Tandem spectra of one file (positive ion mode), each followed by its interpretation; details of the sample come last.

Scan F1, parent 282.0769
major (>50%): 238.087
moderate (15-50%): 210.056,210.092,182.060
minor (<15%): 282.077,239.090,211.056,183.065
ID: Ion C16H12NO4+, likely [M+H]+ of C16H11NO4; structure open. (p = 0.81). tR 0.5 min.
Assigned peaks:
  182.060 C12H8NO+ loss of C4H4O3
  210.056 C13H8NO2+ loss of C3H4O2
  210.092 C14H12NO+ loss of C2O3
  238.087 C15H12NO2+ loss of CO2
  282.077 precursor

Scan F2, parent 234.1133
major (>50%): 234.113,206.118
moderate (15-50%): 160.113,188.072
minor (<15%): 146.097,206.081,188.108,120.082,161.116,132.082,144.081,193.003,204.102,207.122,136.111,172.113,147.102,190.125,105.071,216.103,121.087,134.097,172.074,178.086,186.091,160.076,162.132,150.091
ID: Ion C13H16NO3+, likely [M+H]+ of C13H15NO3; structure open. (p = 0.84). tR 0.4 min.
Assigned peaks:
  105.071 C8H9+ loss of C5H7NO3
  132.082 C9H10N+ loss of C4H6O3
  134.097 C9H12N+ loss of C4H4O3
  144.081 C10H10N+ loss of C3H6O3
  146.097 C10H12N+ loss of C3H4O3
  150.091 C9H12NO+ loss of C4H4O2
  160.076 C10H10NO+ loss of C3H6O2
  160.113 C11H14N+ loss of C2H2O3
  172.113 C12H14N+ loss of CH2O3
  178.086 C10H12NO2+ loss of C3H4O
  186.091 C12H12NO+ loss of CH4O2
  188.072 C11H10NO2+ loss of C2H6O
  188.108 C12H14NO+ loss of CH2O2
  204.102 C12H14NO2+ loss of CH2O
  206.081 C11H12NO3+ loss of C2H4
  206.118 C12H16NO2+ loss of CO
  216.103 C13H14NO2+ loss of H2O
  234.113 precursor

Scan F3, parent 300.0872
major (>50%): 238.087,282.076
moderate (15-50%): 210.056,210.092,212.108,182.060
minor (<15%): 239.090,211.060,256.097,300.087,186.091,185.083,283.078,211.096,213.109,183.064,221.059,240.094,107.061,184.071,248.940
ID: Ion C16H14NO5+, likely [M+H]+ of C16H13NO5; structure open. (p = 0.85). tR 0.8 min.
Assigned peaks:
  182.060 C12H8NO+ loss of C4H6O4
  186.091 C12H12NO+ loss of C4H2O4
  210.056 C13H8NO2+ loss of C3H6O3
  210.092 C14H12NO+ loss of C2H2O4
  212.108 C14H14NO+ loss of C2O4
  238.087 C15H12NO2+ loss of CH2O3
  256.097 C15H14NO3+ loss of CO2
  282.076 C16H12NO4+ loss of H2O
  300.087 precursor

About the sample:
Mass spectrometer: impact
Preparation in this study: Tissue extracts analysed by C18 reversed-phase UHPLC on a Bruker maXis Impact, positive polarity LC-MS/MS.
Sample metadata: method: C18 RP-UHPLC positive maXis Impact; run type: standard; material: standard mix
